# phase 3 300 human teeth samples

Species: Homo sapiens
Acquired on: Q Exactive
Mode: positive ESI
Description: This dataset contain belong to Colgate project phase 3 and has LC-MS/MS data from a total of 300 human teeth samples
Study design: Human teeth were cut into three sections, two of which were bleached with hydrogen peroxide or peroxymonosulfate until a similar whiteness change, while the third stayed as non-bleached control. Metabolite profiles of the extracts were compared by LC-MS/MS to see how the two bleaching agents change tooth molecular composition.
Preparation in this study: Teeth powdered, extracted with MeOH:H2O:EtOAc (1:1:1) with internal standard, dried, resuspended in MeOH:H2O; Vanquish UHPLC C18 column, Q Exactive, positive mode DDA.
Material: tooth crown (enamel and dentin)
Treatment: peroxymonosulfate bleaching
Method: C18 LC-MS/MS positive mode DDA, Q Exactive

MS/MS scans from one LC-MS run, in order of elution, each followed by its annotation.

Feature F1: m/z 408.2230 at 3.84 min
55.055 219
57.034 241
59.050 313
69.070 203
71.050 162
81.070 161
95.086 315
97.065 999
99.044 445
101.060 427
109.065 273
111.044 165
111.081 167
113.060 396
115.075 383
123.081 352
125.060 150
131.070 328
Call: C18H34NO9+; most likely C18H30O9 as [M+NH4]+. No structure assigned.
Assigned peaks: 131.070 C6H11O3+; 125.060 C7H9O2+; 115.075 C6H11O2+; 113.060 C6H9O2+; 111.081 C7H11O+; 111.044 C6H7O2+; 109.065 C7H9O+; 101.060 C5H9O2+; 99.044 C5H7O2+; 97.065 C6H9O+; 95.086 C7H11+; 81.070 C6H9+; 71.050 C4H7O+; 69.070 C5H9+; 59.050 C3H7O+; 57.034 C3H5O+; 55.055 C4H7+

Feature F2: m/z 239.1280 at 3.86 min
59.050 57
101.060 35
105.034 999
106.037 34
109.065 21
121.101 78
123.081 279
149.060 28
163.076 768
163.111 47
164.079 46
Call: C13H19O4+; most likely C13H18O4 as [M+H]+. No structure assigned.
Structure candidates for C13H18O4 [M+H]+, most likely first: 2-[2-(2-methoxyethoxy)ethoxy]-1-phenylethanone, COCCOCCOCC(=O)c1ccccc1, p=14%; 1-(2-hydroxypropoxy)propan-2-yl benzoate, CC(O)COCC(C)OC(=O)c1ccccc1, p=9%; something else, p=77%
Assigned peaks: 163.111 C11H15O+; 163.076 C10H11O2+; 121.101 C9H13+; 105.034 C7H5O+; 59.050 C3H7O+

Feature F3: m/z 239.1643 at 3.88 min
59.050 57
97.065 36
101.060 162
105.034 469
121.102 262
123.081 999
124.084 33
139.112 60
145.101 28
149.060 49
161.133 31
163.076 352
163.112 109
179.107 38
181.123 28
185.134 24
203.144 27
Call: C14H23O3+; most likely C14H22O3 as [M+H]+. No structure assigned.
Structure candidates for C14H22O3 [M+H]+, most likely first: 2-[(3S,4R)-4-methyl-2-oxo-3-(3-oxobutyl)cyclohexyl]propanal, CC(=O)CCC1C(=O)C(C(C)C=O)CCC1C, p=11%; CC(=O)CC=C=C1C(C)(C)CC(O)CC1(C)O, p=3%; something else, p=86%
Assigned peaks: 163.112 C11H15O+; 139.112 C9H15O+; 121.102 C9H13+; 105.034 C7H5O+; 101.060 C5H9O2+; 59.050 C3H7O+

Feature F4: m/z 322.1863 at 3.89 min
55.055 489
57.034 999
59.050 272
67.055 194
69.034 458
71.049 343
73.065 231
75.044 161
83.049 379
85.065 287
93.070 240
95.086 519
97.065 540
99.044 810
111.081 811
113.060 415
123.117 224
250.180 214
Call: C14H28NO7+; most likely C14H24O7 as [M+NH4]+. No structure assigned.
Structure candidates for C14H24O7 [M+NH4]+, most likely first: OCC(COCC1CO1)(COCC1CO1)COCC1CO1, p=7%; 1,2,4-tris(oxiran-2-ylmethoxy)pentan-3-ol, CC(OCC1CO1)C(O)C(COCC1CO1)OCC1CO1, p=3%; something else, p=90%
Assigned peaks: 123.117 C9H15+; 113.060 C6H9O2+; 111.081 C7H11O+; 99.044 C5H7O2+; 97.065 C6H9O+; 95.086 C7H11+; 93.070 C7H9+; 85.065 C5H9O+; 83.049 C5H7O+; 75.044 C3H7O2+; 73.065 C4H9O+; 71.049 C4H7O+; 69.034 C4H5O+; 67.055 C5H7+; 59.050 C3H7O+; 57.034 C3H5O+; 55.055 C4H7+

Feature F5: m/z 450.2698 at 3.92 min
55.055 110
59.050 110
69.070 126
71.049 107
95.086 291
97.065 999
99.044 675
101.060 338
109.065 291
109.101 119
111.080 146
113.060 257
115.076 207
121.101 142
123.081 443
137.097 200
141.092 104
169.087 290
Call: C21H40NO9+; most likely C21H36O9 as [M+NH4]+. No structure assigned.
Assigned peaks: 169.087 C9H13O3+; 141.092 C8H13O2+; 137.097 C9H13O+; 121.101 C9H13+; 115.076 C6H11O2+; 113.060 C6H9O2+; 111.080 C7H11O+; 109.101 C8H13+; 109.065 C7H9O+; 101.060 C5H9O2+; 99.044 C5H7O2+; 97.065 C6H9O+; 95.086 C7H11+; 71.049 C4H7O+; 69.070 C5H9+; 59.050 C3H7O+; 55.055 C4H7+

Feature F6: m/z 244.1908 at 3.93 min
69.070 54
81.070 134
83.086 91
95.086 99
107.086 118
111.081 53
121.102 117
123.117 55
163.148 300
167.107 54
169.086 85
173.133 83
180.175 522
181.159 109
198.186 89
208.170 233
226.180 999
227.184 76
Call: C13H26NO3+; most likely C13H25NO3 as [M+H]+. No structure assigned. Class: Fatty Acyls.
Structure candidates for C13H25NO3 [M+H]+, most likely first: 13-amino-13-oxotridecanoic acid, NC(=O)CCCCCCCCCCCC(=O)O (in silico), p=21%; something else, p=79%
Assigned peaks: 226.180 C13H24NO2+; 208.170 C13H22NO+; 198.186 C12H24NO+; 181.159 C12H21O+; 180.175 C12H22N+; 173.133 C13H17+; 167.107 C10H15O2+; 163.148 C12H19+; 123.117 C9H15+; 121.102 C9H13+; 111.081 C7H11O+; 107.086 C8H11+; 95.086 C7H11+; 83.086 C6H11+; 81.070 C6H9+; 69.070 C5H9+

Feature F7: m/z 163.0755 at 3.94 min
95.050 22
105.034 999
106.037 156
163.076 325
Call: Composition C10H11O2+; not identified further. May be an in-source fragment.
Assigned peaks: 163.076 C10H11O2+ (precursor); 105.034 C7H5O+

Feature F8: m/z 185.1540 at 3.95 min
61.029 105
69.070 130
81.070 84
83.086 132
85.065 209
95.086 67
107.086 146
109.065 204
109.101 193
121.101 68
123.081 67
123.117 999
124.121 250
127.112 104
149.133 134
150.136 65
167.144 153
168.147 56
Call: C11H21O2+; most likely C11H20O2 as [M+H]+. No structure assigned.
Assigned peaks: 167.144 C11H19O+; 149.133 C11H17+; 127.112 C8H15O+; 123.117 C9H15+; 121.101 C9H13+; 109.101 C8H13+; 107.086 C8H11+; 95.086 C7H11+; 85.065 C5H9O+; 83.086 C6H11+; 81.070 C6H9+; 69.070 C5H9+; 61.029 C2H5O2+

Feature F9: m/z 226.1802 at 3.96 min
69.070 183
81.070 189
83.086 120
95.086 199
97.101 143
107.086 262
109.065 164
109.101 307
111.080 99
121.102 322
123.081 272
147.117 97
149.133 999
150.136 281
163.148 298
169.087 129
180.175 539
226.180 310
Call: Composition C13H24NO2+; not identified further.
Assigned peaks: 226.180 C13H24NO2+ (precursor); 180.175 C12H22N+; 163.148 C12H19+; 149.133 C11H17+; 147.117 C11H15+; 121.102 C9H13+; 111.080 C7H11O+; 109.101 C8H13+; 109.065 C7H9O+; 107.086 C8H11+; 97.101 C7H13+; 95.086 C7H11+; 83.086 C6H11+; 81.070 C6H9+; 69.070 C5H9+

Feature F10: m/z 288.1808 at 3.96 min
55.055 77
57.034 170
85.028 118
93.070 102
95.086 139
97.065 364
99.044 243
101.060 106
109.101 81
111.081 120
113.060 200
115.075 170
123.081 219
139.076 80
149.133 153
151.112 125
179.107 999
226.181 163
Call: Composition C14H26NO5+; not identified further.
Assigned peaks: 226.181 C13H24NO2+; 179.107 C11H15O2+; 151.112 C10H15O+; 149.133 C11H17+; 139.076 C8H11O2+; 115.075 C6H11O2+; 113.060 C6H9O2+; 111.081 C7H11O+; 109.101 C8H13+; 101.060 C5H9O2+; 99.044 C5H7O2+; 97.065 C6H9O+; 95.086 C7H11+; 93.070 C7H9+; 85.028 C4H5O2+; 57.034 C3H5O+; 55.055 C4H7+

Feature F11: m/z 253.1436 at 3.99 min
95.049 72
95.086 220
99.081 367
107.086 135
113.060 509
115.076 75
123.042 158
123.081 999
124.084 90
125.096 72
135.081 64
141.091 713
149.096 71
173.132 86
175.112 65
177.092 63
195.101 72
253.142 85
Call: Composition C14H21O4+; not identified further.
Assigned peaks: 253.142 C14H21O4+ (precursor); 177.092 C11H13O2+; 175.112 C12H15O+; 173.132 C13H17+; 149.096 C10H13O+; 141.091 C8H13O2+; 135.081 C9H11O+; 125.096 C8H13O+; 115.076 C6H11O2+; 113.060 C6H9O2+; 107.086 C8H11+; 99.081 C6H11O+; 95.086 C7H11+; 95.049 C6H7O+

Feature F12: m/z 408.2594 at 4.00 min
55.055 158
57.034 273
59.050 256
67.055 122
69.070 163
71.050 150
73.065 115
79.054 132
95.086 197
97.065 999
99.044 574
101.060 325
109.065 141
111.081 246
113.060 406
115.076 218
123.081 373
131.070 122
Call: C19H38NO8+; most likely C19H34O8 as [M+NH4]+. No structure assigned.
Assigned peaks: 131.070 C6H11O3+; 115.076 C6H11O2+; 113.060 C6H9O2+; 111.081 C7H11O+; 109.065 C7H9O+; 101.060 C5H9O2+; 99.044 C5H7O2+; 97.065 C6H9O+; 95.086 C7H11+; 79.054 C6H7+; 73.065 C4H9O+; 71.050 C4H7O+; 69.070 C5H9+; 67.055 C5H7+; 59.050 C3H7O+; 57.034 C3H5O+; 55.055 C4H7+

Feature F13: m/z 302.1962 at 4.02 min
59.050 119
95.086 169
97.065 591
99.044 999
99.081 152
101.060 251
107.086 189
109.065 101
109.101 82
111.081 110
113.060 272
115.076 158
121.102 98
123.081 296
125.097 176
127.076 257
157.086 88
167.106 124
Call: C15H28NO5+; most likely C15H24O5 as [M+NH4]+. No structure assigned.
Assigned peaks: 167.106 C10H15O2+; 157.086 C8H13O3+; 127.076 C7H11O2+; 125.097 C8H13O+; 121.102 C9H13+; 115.076 C6H11O2+; 113.060 C6H9O2+; 111.081 C7H11O+; 109.101 C8H13+; 109.065 C7H9O+; 107.086 C8H11+; 101.060 C5H9O2+; 99.081 C6H11O+; 99.044 C5H7O2+; 97.065 C6H9O+; 95.086 C7H11+; 59.050 C3H7O+

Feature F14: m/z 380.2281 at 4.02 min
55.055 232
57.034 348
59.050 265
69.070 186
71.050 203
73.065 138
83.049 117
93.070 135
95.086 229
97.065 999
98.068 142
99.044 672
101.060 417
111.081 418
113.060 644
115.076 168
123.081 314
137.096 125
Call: C17H34NO8+; most likely C17H30O8 as [M+NH4]+. No structure assigned.
Assigned peaks: 137.096 C9H13O+; 115.076 C6H11O2+; 113.060 C6H9O2+; 111.081 C7H11O+; 101.060 C5H9O2+; 99.044 C5H7O2+; 97.065 C6H9O+; 95.086 C7H11+; 93.070 C7H9+; 83.049 C5H7O+; 73.065 C4H9O+; 71.050 C4H7O+; 69.070 C5H9+; 59.050 C3H7O+; 57.034 C3H5O+; 55.055 C4H7+

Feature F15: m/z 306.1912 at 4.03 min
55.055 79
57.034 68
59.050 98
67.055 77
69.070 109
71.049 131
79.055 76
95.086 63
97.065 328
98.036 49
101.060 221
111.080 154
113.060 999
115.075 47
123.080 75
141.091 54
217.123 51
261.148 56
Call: C14H28NO6+; most likely C14H24O6 as [M+NH4]+. No structure assigned.
Assigned peaks: 217.123 C14H17O2+; 141.091 C8H13O2+; 115.075 C6H11O2+; 113.060 C6H9O2+; 111.080 C7H11O+; 101.060 C5H9O2+; 97.065 C6H9O+; 95.086 C7H11+; 79.055 C6H7+; 71.049 C4H7O+; 69.070 C5H9+; 67.055 C5H7+; 59.050 C3H7O+; 57.034 C3H5O+; 55.055 C4H7+

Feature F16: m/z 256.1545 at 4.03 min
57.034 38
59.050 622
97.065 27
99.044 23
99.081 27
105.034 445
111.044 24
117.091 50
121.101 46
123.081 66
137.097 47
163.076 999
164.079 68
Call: C13H22NO4+; most likely C13H18O4 as [M+NH4]+. No structure assigned. Class: Benzene and substituted derivatives.
Structure candidates for C13H18O4 [M+NH4]+, most likely first: 1-(2-hydroxypropoxy)propan-2-yl benzoate, CC(O)COCC(C)OC(=O)c1ccccc1, p=13%; 1-(1-hydroxypropan-2-yloxy)propan-2-yl benzoate, CC(CO)OCC(C)OC(=O)c1ccccc1, p=10%; 2-(2-hydroxypropoxy)propyl benzoate, CC(O)COC(C)COC(=O)c1ccccc1, p=4%; 2-(1-hydroxypropan-2-yloxy)propyl benzoate, CC(CO)OC(C)COC(=O)c1ccccc1, p=3%; something else, p=70%
Assigned peaks: 163.076 C10H11O2+; 137.097 C9H13O+; 121.101 C9H13+; 117.091 C6H13O2+; 105.034 C7H5O+; 59.050 C3H7O+

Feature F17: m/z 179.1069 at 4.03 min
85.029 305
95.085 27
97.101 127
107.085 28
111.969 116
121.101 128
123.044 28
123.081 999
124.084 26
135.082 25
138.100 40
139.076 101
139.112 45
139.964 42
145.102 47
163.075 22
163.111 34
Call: Composition C11H15O2+; not identified further.
Assigned peaks: 139.076 C8H11O2+; 121.101 C9H13+; 97.101 C7H13+; 85.029 C4H5O2+

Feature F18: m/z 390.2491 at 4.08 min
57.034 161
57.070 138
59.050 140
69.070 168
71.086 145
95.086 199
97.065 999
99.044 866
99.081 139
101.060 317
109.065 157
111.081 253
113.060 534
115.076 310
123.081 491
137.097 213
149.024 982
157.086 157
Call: C19H36NO7+; most likely C19H32O7 as [M+NH4]+. No structure assigned.
Assigned peaks: 157.086 C8H13O3+; 149.024 C8H5O3+; 137.097 C9H13O+; 115.076 C6H11O2+; 113.060 C6H9O2+; 111.081 C7H11O+; 109.065 C7H9O+; 101.060 C5H9O2+; 99.081 C6H11O+; 99.044 C5H7O2+; 97.065 C6H9O+; 95.086 C7H11+; 71.086 C5H11+; 69.070 C5H9+; 59.050 C3H7O+; 57.070 C4H9+; 57.034 C3H5O+

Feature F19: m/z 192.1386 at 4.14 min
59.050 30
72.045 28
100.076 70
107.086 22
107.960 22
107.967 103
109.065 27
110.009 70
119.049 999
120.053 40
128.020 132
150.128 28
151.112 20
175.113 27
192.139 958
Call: Composition C12H18NO+; not identified further. Class: Benzene and substituted derivatives.
Assigned peaks: 192.139 C12H18NO+ (precursor); 119.049 C8H7O+; 100.076 C5H10NO+

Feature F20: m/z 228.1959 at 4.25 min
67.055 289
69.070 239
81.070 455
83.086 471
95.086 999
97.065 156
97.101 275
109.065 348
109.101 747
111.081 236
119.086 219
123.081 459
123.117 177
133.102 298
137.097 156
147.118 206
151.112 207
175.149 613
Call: Composition C13H26NO2+; not identified further. Class: Fatty Acyls.
Assigned peaks: 175.149 C13H19+; 151.112 C10H15O+; 147.118 C11H15+; 133.102 C10H13+; 123.117 C9H15+; 119.086 C9H11+; 111.081 C7H11O+; 109.101 C8H13+; 109.065 C7H9O+; 97.101 C7H13+; 97.065 C6H9O+; 95.086 C7H11+; 83.086 C6H11+; 81.070 C6H9+; 69.070 C5H9+; 67.055 C5H7+

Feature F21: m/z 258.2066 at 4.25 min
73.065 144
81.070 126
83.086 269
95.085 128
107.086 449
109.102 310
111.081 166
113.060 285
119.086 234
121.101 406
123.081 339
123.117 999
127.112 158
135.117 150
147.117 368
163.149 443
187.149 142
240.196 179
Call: C14H28NO3+; most likely C14H24O3 as [M+NH4]+. No structure assigned.
Assigned peaks: 240.196 C14H26NO2+; 187.149 C14H19+; 163.149 C12H19+; 147.117 C11H15+; 135.117 C10H15+; 127.112 C8H15O+; 123.117 C9H15+; 121.101 C9H13+; 119.086 C9H11+; 113.060 C6H9O2+; 111.081 C7H11O+; 109.102 C8H13+; 107.086 C8H11+; 95.085 C7H11+; 83.086 C6H11+; 81.070 C6H9+; 73.065 C4H9O+

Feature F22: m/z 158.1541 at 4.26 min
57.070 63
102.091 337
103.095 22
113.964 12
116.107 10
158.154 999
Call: C9H20NO+; most likely C9H19NO as [M+H]+. No structure assigned.
Assigned peaks: 158.154 C9H20NO+ (precursor); 102.091 C5H12NO+; 57.070 C4H9+

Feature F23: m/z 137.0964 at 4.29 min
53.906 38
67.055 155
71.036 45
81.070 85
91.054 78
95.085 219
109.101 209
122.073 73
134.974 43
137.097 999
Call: Composition C9H13O+; not identified further.
Structure candidates for C9H12O [M+H]+, most likely first: 4-Ethyl-2-methylphenol, CCc1ccc(O)c(C)c1, p=5%; 2-Ethyl-6-methylphenol, CCc1cccc(C)c1O, p=4%; Cc1ccc(C(C)O)cc1, p=4%; 2-Ethyl-4-methylphenol, CCc1cc(C)ccc1O, p=3%; something else, p=84%
Assigned peaks: 137.097 C9H13O+ (precursor); 122.073 C8H10O+•; 109.101 C8H13+; 95.085 C7H11+; 91.054 C7H7+; 81.070 C6H9+; 67.055 C5H7+

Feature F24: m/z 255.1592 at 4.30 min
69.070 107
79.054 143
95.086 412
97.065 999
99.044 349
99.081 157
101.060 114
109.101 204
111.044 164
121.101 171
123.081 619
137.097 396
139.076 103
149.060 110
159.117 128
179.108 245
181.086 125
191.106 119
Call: Composition C14H23O4+; not identified further.
Assigned peaks: 191.106 C12H15O2+; 181.086 C10H13O3+; 179.108 C11H15O2+; 159.117 C12H15+; 139.076 C8H11O2+; 137.097 C9H13O+; 121.101 C9H13+; 111.044 C6H7O2+; 109.101 C8H13+; 101.060 C5H9O2+; 99.081 C6H11O+; 99.044 C5H7O2+; 97.065 C6H9O+; 95.086 C7H11+; 79.054 C6H7+; 69.070 C5H9+

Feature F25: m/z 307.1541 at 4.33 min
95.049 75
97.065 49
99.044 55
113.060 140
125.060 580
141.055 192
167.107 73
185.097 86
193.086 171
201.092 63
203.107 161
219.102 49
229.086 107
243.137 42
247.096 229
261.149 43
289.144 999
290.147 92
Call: C17H23O5+; most likely C17H22O5 as [M+H]+. No structure assigned.
Assigned peaks: 289.144 C17H21O4+; 261.149 C16H21O3+; 247.096 C14H15O4+; 229.086 C14H13O3+; 219.102 C13H15O3+; 203.107 C13H15O2+; 201.092 C13H13O2+; 193.086 C11H13O3+; 185.097 C13H13O+; 167.107 C10H15O2+; 141.055 C7H9O3+; 125.060 C7H9O2+; 113.060 C6H9O2+; 99.044 C5H7O2+; 97.065 C6H9O+; 95.049 C6H7O+

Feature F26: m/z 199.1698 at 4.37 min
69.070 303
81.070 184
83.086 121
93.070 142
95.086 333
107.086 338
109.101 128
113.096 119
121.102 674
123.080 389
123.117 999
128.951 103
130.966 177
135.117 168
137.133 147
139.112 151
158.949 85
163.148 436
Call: C12H23O2+; most likely C12H22O2 as [M+H]+. No structure assigned.
Assigned peaks: 163.148 C12H19+; 139.112 C9H15O+; 137.133 C10H17+; 135.117 C10H15+; 123.117 C9H15+; 121.102 C9H13+; 113.096 C7H13O+; 109.101 C8H13+; 107.086 C8H11+; 95.086 C7H11+; 93.070 C7H9+; 83.086 C6H11+; 81.070 C6H9+; 69.070 C5H9+

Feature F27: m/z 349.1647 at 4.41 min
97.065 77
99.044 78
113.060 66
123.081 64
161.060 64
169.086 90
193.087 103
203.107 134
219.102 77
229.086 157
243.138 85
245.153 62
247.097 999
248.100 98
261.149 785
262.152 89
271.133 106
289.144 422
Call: C19H25O6+; most likely C19H24O6 as [M+H]+. No structure assigned.
Assigned peaks: 289.144 C17H21O4+; 271.133 C17H19O3+; 261.149 C16H21O3+; 247.097 C14H15O4+; 245.153 C16H21O2+; 243.138 C16H19O2+; 229.086 C14H13O3+; 219.102 C13H15O3+; 203.107 C13H15O2+; 193.087 C11H13O3+; 169.086 C9H13O3+; 161.060 C10H9O2+; 113.060 C6H9O2+; 99.044 C5H7O2+; 97.065 C6H9O+

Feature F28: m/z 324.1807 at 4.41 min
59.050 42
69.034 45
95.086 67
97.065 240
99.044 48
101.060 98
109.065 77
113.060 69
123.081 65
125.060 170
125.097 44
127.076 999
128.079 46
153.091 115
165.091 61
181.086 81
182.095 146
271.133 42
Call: Composition C17H26NO5+; not identified further.
Assigned peaks: 271.133 C17H19O3+; 182.095 C10H14O3+•; 181.086 C10H13O3+; 165.091 C10H13O2+; 153.091 C9H13O2+; 127.076 C7H11O2+; 125.097 C8H13O+; 125.060 C7H9O2+; 113.060 C6H9O2+; 109.065 C7H9O+; 101.060 C5H9O2+; 99.044 C5H7O2+; 97.065 C6H9O+; 95.086 C7H11+; 69.034 C4H5O+; 59.050 C3H7O+

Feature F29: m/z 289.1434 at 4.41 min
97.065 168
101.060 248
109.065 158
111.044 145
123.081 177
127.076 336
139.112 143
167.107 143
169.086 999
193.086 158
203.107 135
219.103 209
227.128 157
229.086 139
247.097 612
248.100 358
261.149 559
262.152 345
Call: Composition C17H21O4+; not identified further.
Assigned peaks: 261.149 C16H21O3+; 247.097 C14H15O4+; 229.086 C14H13O3+; 219.103 C13H15O3+; 203.107 C13H15O2+; 193.086 C11H13O3+; 169.086 C9H13O3+; 167.107 C10H15O2+; 139.112 C9H15O+; 127.076 C7H11O2+; 111.044 C6H7O2+; 109.065 C7H9O+; 101.060 C5H9O2+; 97.065 C6H9O+
